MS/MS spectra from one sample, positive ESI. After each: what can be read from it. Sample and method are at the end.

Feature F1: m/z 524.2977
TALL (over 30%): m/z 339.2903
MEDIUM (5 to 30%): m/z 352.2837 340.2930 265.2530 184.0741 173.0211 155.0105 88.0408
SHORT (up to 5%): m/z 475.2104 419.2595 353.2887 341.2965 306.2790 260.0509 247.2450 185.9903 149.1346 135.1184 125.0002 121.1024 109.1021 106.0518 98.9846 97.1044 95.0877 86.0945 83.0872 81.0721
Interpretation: [M+H]+ of C24H46NO9P. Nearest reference: LPS 18:1; the fit is partial. The chain is known only by its carbons and double bonds. Elutes at 6.5 min.
Annotated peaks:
  98.9846 H4O4P+
  109.1021 C8H13+
  121.1024 C9H13+
  155.0105 C3H8O5P+
  173.0211 C3H10O6P+
  265.2530 C18H33O+
  339.2903 C21H39O3+
  419.2595 C21H40O6P+

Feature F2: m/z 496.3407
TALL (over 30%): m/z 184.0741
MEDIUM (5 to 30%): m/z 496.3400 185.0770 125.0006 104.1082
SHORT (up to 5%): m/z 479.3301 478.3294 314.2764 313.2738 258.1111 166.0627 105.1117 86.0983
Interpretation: lysophosphatidylcholine; LPC 16:0; C24H50NO7P; [M+H]+. Elutes at 6.5 min.
Annotated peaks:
  104.1082 C5H14NO+
  125.0006 C2H6O4P+
  184.0741 C5H15NO4P+
  496.3400 precursor

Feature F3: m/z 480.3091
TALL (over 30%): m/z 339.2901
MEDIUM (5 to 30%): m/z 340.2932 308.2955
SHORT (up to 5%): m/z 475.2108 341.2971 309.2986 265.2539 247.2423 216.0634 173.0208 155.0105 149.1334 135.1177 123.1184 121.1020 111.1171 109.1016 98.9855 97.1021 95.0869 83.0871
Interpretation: lysophosphatidylethanolamine; LPE 18:1; C23H46NO7P; [M+H]+. The chain is known only by its carbons and double bonds. Elutes at 6.6 min.
Annotated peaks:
  308.2955 C20H38NO+
  339.2901 C21H39O3+

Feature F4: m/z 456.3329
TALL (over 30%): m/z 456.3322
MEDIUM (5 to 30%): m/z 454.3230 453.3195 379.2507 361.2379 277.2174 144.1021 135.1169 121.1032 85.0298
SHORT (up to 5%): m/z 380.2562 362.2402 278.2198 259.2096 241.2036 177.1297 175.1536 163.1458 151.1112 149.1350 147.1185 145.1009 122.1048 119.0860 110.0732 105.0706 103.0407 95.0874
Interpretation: Level 3: CAR 18:2;O2 | C25H45NO6 | [M+H]+. Elutes at 5.5 min.
Annotated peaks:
  105.0706 C8H9+
  119.0860 C9H11+
  135.1169 C10H15+
  144.1021 C7H14NO2+
  147.1185 C11H15+
  277.2174 C18H29O2+
  361.2379 C22H33O4+ (C3H13NO2 lost)
  379.2507 C22H35O5+ (C3H11NO lost)
  456.3322 precursor

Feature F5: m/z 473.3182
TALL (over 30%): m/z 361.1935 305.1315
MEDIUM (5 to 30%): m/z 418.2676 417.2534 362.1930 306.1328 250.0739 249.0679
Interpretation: C29H46O3P+; most likely C29H45O3P as [M+H]+. No structure assigned. Elutes at 9.3 min.
Possible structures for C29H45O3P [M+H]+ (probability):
  CC(C)(C)c1ccc(OP(C)(=O)Oc2ccc(C(C)(C)C)cc2C(C)(C)C)c(C(C)(C)C)c1: 0.25
  bis(2,4-ditert-butylphenyl) methyl phosphite, COP(Oc1ccc(C(C)(C)C)cc1C(C)(C)C)Oc1ccc(C(C)(C)C)cc1C(C)(C)C: 0.14
  Cc1cc(C(C)(C)C)c(OP(O)Oc2ccc(C(C)(C)C)cc2C(C)(C)C)c(C(C)(C)C)c1: 0.11
  not listed: 0.50
Annotated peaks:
  249.0679 C13H14O3P+
  305.1315 C17H22O3P+
  361.1935 C21H30O3P+

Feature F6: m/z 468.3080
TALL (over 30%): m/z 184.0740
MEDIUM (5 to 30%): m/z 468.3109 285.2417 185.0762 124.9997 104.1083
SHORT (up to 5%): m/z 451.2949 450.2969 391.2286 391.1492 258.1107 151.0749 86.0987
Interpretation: Fragments are those of a lysophosphatidylcholine. Mass fits LPC 14:0, C22H46NO7P, as [M+H]+. Elutes at 5.9 min.
Annotated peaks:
  104.1083 C5H14NO+
  124.9997 C2H6O4P+
  184.0740 C5H15NO4P+
  468.3109 precursor

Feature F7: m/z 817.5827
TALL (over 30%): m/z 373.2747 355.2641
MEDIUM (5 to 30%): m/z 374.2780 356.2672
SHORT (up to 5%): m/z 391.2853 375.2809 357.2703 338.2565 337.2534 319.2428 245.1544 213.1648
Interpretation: The ion is C48H81O10+. Elutes at 5.2 min.
Annotated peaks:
  355.2641 C24H35O2+
  373.2747 C24H37O3+

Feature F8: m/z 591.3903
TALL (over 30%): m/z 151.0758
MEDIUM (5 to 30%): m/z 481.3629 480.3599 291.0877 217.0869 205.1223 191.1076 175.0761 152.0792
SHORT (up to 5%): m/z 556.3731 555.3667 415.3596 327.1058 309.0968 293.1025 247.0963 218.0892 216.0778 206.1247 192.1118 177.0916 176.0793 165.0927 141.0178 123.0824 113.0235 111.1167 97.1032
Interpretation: The ion is C34H55O8+. Elutes at 7.2 min.
Annotated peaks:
  151.0758 C9H11O2+
  175.0761 C11H11O2+
  177.0916 C11H13O2+
  191.1076 C12H15O2+
  217.0869 C13H13O3+
  291.0877 C15H15O6+

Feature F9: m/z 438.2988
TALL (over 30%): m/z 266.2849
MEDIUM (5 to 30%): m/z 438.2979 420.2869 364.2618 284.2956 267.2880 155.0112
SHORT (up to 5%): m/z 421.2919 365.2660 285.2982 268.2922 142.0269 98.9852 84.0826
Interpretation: LPE O-16:1, C21H44NO6P, [M+H]+ (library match). Elutes at 6.6 min.
Annotated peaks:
  98.9852 H4O4P+
  142.0269 C2H9NO4P+
  155.0112 C3H8O5P+
  266.2849 C18H36N+
  284.2956 C18H38NO+
  364.2618 C18H39NO4P+ (C3H6O2 lost)
  438.2979 precursor

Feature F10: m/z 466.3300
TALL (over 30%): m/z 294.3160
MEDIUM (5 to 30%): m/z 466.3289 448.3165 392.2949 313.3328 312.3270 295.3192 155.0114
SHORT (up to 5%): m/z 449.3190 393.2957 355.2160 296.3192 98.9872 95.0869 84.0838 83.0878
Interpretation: C23H49NO6P+; most likely C23H48NO6P as [M+H]+. No structure assigned. Elutes at 7.2 min.
Possible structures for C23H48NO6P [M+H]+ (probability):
  CCCCCCCCC=CCCCCCCCCNCCOP(=O)(O)OCC(O)CO (in silico): 0.09
  not listed: 0.91
Annotated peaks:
  155.0114 C3H8O5P+
  294.3160 C20H40N+
  312.3270 C20H42NO+
  392.2949 C20H43NO4P+ (C3H6O2 lost)
  466.3289 precursor

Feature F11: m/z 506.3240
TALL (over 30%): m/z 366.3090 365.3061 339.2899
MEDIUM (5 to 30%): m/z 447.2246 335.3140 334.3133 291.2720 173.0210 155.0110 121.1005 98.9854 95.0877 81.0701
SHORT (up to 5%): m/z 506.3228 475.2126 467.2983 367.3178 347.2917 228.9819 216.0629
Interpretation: Level 3: LPE 20:2 | C25H48NO7P | [M+H]+. Double-bond position and branching are not determined. Elutes at 6.8 min.
Annotated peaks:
  81.0701 C6H9+
  98.9854 H4O4P+
  155.0110 C3H8O5P+
  173.0210 C3H10O6P+
  334.3133 C22H40NO+
  339.2899 C21H39O3+
  365.3061 C23H41O3+
  506.3228 precursor

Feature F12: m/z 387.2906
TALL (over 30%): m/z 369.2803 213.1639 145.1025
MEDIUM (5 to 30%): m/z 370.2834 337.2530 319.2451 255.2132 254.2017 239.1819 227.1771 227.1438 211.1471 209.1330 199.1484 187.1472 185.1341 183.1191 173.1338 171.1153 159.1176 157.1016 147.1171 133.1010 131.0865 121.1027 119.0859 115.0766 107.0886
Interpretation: Best structure, with high confidence: Cholic Acid, Methyl Ester, COC(=O)CCC(C)C1CCC2C3C(O)CC4CC(O)CCC4(C)C3CC(O)C12C (C25H42O5, [M+H-2H2O]+). Elutes at 6.0 min.
Possible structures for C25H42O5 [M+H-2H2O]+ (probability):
  Cholic Acid, Methyl Ester, COC(=O)CCC(C)C1CCC2C3C(O)CC4CC(O)CCC4(C)C3CC(O)C12C: 0.93
  not listed: 0.07
Annotated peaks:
  115.0766 C6H11O2+ (*C(C)CCC(=O)OC)
  119.0859 C9H11+
  121.1027 C9H13+
  131.0865 C10H11+
  133.1010 C10H13+
  145.1025 C11H13+
  147.1171 C11H15+
  157.1016 C12H13+
  159.1176 C12H15+
  173.1338 C13H17+
  185.1341 C14H17+
  199.1484 C15H19+
  209.1330 C16H17+
  213.1639 C16H21+
  227.1438 C16H19O+
  255.2132 C19H27+
  319.2451 C24H31+ (CH8O3 lost)
  337.2530 C24H33O+ (CH6O2 lost)
  369.2803 C25H37O2+ (H2O lost)

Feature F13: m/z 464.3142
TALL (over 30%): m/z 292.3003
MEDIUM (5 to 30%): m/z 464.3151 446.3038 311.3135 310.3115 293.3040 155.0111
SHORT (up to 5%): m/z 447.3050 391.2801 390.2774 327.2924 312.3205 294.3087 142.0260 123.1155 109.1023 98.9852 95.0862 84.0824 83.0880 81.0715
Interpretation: C23H47NO6P+; most likely C23H46NO6P as [M+H]+. No structure assigned. Elutes at 6.8 min.
Possible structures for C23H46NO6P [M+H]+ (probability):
  CCCCCC=CCC=CCCCCCCCCNCCOP(=O)(O)OCC(O)CO (in silico): 0.14
  not listed: 0.86
Annotated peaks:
  155.0111 C3H8O5P+
  292.3003 C20H38N+
  310.3115 C20H40NO+
  390.2774 C20H41NO4P+ (C3H6O2 lost)
  446.3038 C23H45NO5P+ (H2O lost)
  464.3151 precursor

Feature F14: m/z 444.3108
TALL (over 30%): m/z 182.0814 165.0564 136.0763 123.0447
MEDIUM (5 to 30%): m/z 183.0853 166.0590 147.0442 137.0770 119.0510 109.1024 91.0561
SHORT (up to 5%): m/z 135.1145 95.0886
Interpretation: [M+H]+ of FA 18:2 amide of tyrosine, C27H41NO4; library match, given at the level the spectrum supports. Elutes at 7.3 min.
Annotated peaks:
  109.1024 C8H13+
  123.0447 C7H7O2+
  147.0442 C9H7O2+
  165.0564 C9H9O3+
  182.0814 C9H12NO3+

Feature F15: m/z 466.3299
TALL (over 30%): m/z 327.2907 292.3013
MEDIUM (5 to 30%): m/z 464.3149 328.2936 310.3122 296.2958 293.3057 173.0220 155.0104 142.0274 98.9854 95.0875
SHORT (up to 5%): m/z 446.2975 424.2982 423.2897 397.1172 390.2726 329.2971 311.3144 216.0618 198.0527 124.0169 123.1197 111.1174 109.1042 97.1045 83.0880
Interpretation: C23H49NO6P+; most likely C23H48NO6P as [M+H]+. No structure assigned. Elutes at 6.7 min.
Annotated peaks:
  98.9854 H4O4P+
  111.1174 C8H15+
  142.0274 C2H9NO4P+
  155.0104 C3H8O5P+
  173.0220 C3H10O6P+
  292.3013 C20H38N+
  296.2958 C19H38NO+
  310.3122 C20H40NO+
  327.2907 C20H39O3+

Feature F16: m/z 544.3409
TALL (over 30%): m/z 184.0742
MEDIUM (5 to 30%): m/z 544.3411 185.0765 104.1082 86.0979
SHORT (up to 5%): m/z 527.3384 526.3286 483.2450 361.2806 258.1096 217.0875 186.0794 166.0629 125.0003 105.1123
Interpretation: LPC 20:4, C28H50NO7P, [M+H]+; lysophosphatidylcholine by its class-specific fragments. The chain is known only by its carbons and double bonds. Elutes at 6.3 min.
Annotated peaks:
  104.1082 C5H14NO+
  125.0003 C2H6O4P+
  184.0742 C5H15NO4P+

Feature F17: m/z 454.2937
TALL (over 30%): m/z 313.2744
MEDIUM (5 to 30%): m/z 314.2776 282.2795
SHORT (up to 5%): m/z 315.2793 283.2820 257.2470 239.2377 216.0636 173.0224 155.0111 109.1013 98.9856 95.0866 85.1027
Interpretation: [M+H]+ of LPE 16:0, C21H44NO7P (rule-based lipid annotation). The spectrum gives chain length, not branching or attachment site. Elutes at 6.4 min.
Annotated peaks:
  155.0111 C3H8O5P+
  282.2795 C18H36NO+
  313.2744 C19H37O3+

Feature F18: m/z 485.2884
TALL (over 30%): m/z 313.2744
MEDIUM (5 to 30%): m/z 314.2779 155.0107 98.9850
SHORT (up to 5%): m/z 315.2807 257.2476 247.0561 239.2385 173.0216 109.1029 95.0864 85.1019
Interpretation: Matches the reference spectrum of LPG 16:0: C22H45O9P, ion [M+H]+. Branching and the place of the chain on the backbone are not determined. Elutes at 6.6 min.
Annotated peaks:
  155.0107 C3H8O5P+
  173.0216 C3H10O6P+
  239.2385 C16H31O+
  313.2744 C19H37O3+

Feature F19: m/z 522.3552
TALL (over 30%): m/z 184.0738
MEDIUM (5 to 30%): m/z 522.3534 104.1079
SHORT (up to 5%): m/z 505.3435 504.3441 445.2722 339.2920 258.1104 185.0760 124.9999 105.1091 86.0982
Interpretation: Level 3: LPC 18:1 | C26H52NO7P | [M+H]+. The chain is known only by its carbons and double bonds. Elutes at 6.6 min.
Annotated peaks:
  104.1079 C5H14NO+
  124.9999 C2H6O4P+
  184.0738 C5H15NO4P+
  339.2920 C21H39O3+
  522.3534 precursor

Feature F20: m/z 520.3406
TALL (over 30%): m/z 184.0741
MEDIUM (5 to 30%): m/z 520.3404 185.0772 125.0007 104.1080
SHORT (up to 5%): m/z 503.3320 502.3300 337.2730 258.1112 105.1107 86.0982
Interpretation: lysophosphatidylcholine; LPC 18:2; C26H50NO7P; [M+H]+. Elutes at 6.3 min.
Annotated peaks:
  104.1080 C5H14NO+
  125.0007 C2H6O4P+
  184.0741 C5H15NO4P+
  502.3300 C26H49NO6P+ (H2O lost)
  520.3404 precursor

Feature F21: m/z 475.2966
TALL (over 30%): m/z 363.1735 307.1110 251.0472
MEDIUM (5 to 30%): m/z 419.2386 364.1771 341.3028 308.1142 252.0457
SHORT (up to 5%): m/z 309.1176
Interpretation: C28H44O4P+; most likely C28H43O4P as [M+H]+. No structure assigned. Elutes at 7.9 min.
Possible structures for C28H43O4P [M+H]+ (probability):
  bis(2,4-ditert-butylphenyl) hydrogen phosphate, CC(C)(C)c1ccc(OP(=O)(O)Oc2ccc(C(C)(C)C)cc2C(C)(C)C)c(C(C)(C)C)c1: 0.30
  bis(2,6-ditert-butylphenyl) hydrogen phosphate, CC(C)(C)c1cccc(C(C)(C)C)c1OP(=O)(O)Oc1c(C(C)(C)C)cccc1C(C)(C)C: 0.07
  CC(C)(C)CC(C)(C)c1ccc(OP(=O)(O)Oc2ccc(C(C)(C)CC(C)(C)C)cc2)cc1: 0.04
  bis(3,5-ditert-butylphenyl) hydrogen phosphate, CC(C)(C)c1cc(OP(=O)(O)Oc2cc(C(C)(C)C)cc(C(C)(C)C)c2)cc(C(C)(C)C)c1: 0.03
  not listed: 0.56
Annotated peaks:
  251.0472 C12H12O4P+
  307.1110 C16H20O4P+
  363.1735 C20H28O4P+
  419.2386 C24H36O4P+ (C4H8 lost)

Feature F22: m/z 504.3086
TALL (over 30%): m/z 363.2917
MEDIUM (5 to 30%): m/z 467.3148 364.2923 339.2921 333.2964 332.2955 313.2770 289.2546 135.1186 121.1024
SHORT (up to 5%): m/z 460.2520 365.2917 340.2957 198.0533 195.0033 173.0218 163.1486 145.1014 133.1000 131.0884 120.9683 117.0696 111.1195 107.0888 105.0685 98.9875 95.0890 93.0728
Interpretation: lysophosphatidylethanolamine; LPE 20:3; C25H46NO7P; [M+H]+. Elutes at 6.5 min.
Annotated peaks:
  121.1024 C9H13+
  289.2546 C20H33O+
  332.2955 C22H38NO+
  339.2921 C21H39O3+
  363.2917 C23H39O3+

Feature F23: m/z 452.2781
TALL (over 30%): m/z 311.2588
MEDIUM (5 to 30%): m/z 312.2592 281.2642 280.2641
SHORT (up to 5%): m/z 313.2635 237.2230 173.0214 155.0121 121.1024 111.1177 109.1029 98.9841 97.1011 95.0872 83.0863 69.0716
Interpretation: lysophosphatidylethanolamine; LPE 16:1; C21H42NO7P; [M+H]+. Elutes at 6.0 min.
Annotated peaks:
  237.2230 C16H29O+
  280.2641 C18H34NO+
  311.2588 C19H35O3+

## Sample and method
Species: Mus musculus
Mass spectrometer: impact
Method: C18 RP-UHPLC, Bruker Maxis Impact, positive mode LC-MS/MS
